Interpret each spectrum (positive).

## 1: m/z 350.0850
85.0290|83 C4H5O2+
97.0300|40
127.0406|31
139.0389|45 C7H7O3+
143.0315|576 C4H8NaO4+
144.0370|34
171.0655|92 C8H11O4+
188.0379|37
189.0659|132
190.0513|29 C10H8NO3+
190.1469|26
202.0686|389 C6H13NNaO5+
203.0750|34
243.9702|24
267.1382|50
350.0845|1000 C14H17NNaO8+ precursor
ID: C14H17NNaO8+; most likely C14H17NO8 as [M+Na]+. No structure assigned. Another ion of the same compound would help confirm this. Retention 0.6 min.

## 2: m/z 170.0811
79.0549|219 C6H7+ loss of C2H5NO3
81.0705|528 C6H9+ loss of C2H3NO3
83.0498|42 C5H7O+ loss of C3H5NO2
87.0446|412 C4H7O2+ loss of C4H5NO
89.0715|196
97.0663|53
110.0605|52 C6H8NO+ loss of C2H4O2
111.0079|121 C5H3O3+ loss of C3H9N
111.0443|277 C6H7O2+ loss of C2H5NO
111.0932|44
124.0759|225 C7H10NO+ loss of CH2O2
125.0180|77
125.0251|69
125.0599|92 C7H9O2+ loss of CH3NO
139.0026|176
139.0390|507 C7H7O3+ loss of CH5N
147.9453|42
148.9770|59
152.0706|1000 C8H10NO2+ loss of H2O
153.0548|182 C8H9O3+ loss of NH3
153.0742|104
154.0861|43
155.0579|66
170.0836|87 C8H12NO3+ precursor
ID: The ion is C8H12NO3+. Retention 0.5 min.

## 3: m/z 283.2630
79.0556|202
81.0705|716 C6H9+
83.0861|924 C6H11+
85.1018|656 C6H13+
89.0611|173
93.0704|475 C7H9+
95.0860|1000 C7H11+
97.0663|375
97.1016|896 C7H13+
101.0608|84 C5H9O2+
103.0769|78
107.0859|604 C8H11+
109.1016|490 C8H13+
111.0822|364
111.1184|366
115.0770|155
121.1015|709 C9H13+
123.1171|307 C9H15+
125.0963|385 C8H13O+
125.1338|77 C9H17+
129.0926|145
135.1168|838 C10H15+
137.1338|87 C10H17+
139.1137|390
143.1078|71 C8H15O2+
149.1345|561
153.1295|282
163.1505|352
167.1454|168
177.1640|338
181.1607|159
191.1796|261
195.1768|144
247.2416|698 C18H31+ loss of 2 H2O
248.2493|180
265.2528|367 C18H33O+ loss of H2O
ID: The ion is C18H35O2+. Retention 0.4 min.

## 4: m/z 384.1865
85.0290|184 C4H5O2+
97.0288|68 C5H5O2+
105.0198|117
109.0288|62 C6H5O2+
120.0461|41
120.0826|46
127.0392|173 C6H7O3+
145.0496|56 C6H9O4+
162.0549|1000 C9H8NO2+
231.0499|47
252.0732|49 C8H14NO8+
303.1076|90 C13H19O8+ loss of C2H11NO2
324.1136|46
ID: The ion is C15H30NO10+. Retention 0.6 min.

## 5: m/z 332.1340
79.0549|140 C6H7+
81.0705|120 C6H9+
85.0290|146 C4H5O2+
96.0448|53 C5H6NO+
97.0289|190 C5H5O2+
124.0759|43 C7H10NO+
125.0599|55 C7H9O2+
126.0551|45 C6H8NO2+
127.0391|68 C6H7O3+
144.0656|167 C6H10NO3+
152.0706|1000 C8H10NO2+
153.0547|219 C8H9O3+
153.0737|100
162.0761|75 C6H12NO4+
170.0812|604 C8H12NO3+
171.0845|70
194.0812|179 C10H12NO3+
212.0915|66 C10H14NO4+
314.1228|40 C14H20NO7+ loss of H2O
ID: The ion is C14H22NO8+. Retention 0.7 min.

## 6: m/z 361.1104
164.0342|100
182.0448|30
227.0526|29 C8H12NaO6+
275.1101|114 C10H20NaO7+ loss of C3H2O3
317.1206|526 C12H22NaO8+ loss of CO2
318.1240|92
361.1104|1000 C13H22NaO10+ precursor
ID: C13H22NaO10+; most likely C13H22O10 as [M+Na]+. No structure assigned. Retention 0.6 min.

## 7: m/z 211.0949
91.0557|49
93.0704|93 C7H9+
103.0547|43 C8H7+
121.0650|215 C8H9O+ loss of C3H6O3
123.0457|51
133.0668|46
137.0602|44 C8H9O2+ loss of C3H6O2
149.0598|476 C9H9O2+ loss of C2H6O2
150.0637|52
158.9965|53
161.0598|50 C10H9O2+ loss of CH6O2
164.0340|45
166.0520|141
166.0642|48
166.0886|55
167.0703|1000 C9H11O3+ loss of C2H4O
168.0738|109
181.0859|365 C10H13O3+ loss of CH2O
182.0896|44
186.9913|75
194.0448|235
194.0839|50
195.0783|63
205.0020|81
ID: The ion is C11H15O4+. Retention 0.5 min.

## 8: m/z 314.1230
79.0548|72 C6H7+
81.0705|393 C6H9+
85.0290|409 C4H5O2+
97.0288|225 C5H5O2+
107.0495|48 C7H7O+
109.0288|79 C6H5O2+
127.0391|149 C6H7O3+
145.0496|74 C6H9O4+
152.0348|53 C7H6NO3+
152.0706|1000 C8H10NO2+
153.0741|122
166.0862|106 C9H12NO2+
194.0811|354 C10H12NO3+
195.0872|46
218.0810|107 C12H12NO3+ loss of C2H8O4
260.0912|64 C14H14NO4+ loss of 3 H2O
ID: C14H20NO7+; most likely C14H19NO7 as [M+H]+. No structure assigned. Retention 0.6 min.
Chance of each structure for C14H19NO7 [M+H]+: O=C1C2CC=CCC2C(=O)N1C1OC(CO)C(O)C(O)C1O (in silico), p=20% | other, p=80%

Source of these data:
Sample origin: Zea mays
Acquired on: Q-Exactive
Method: Q-Exactive LC-MS/MS
Health: healthy
Study: 3D-Maize I
Repository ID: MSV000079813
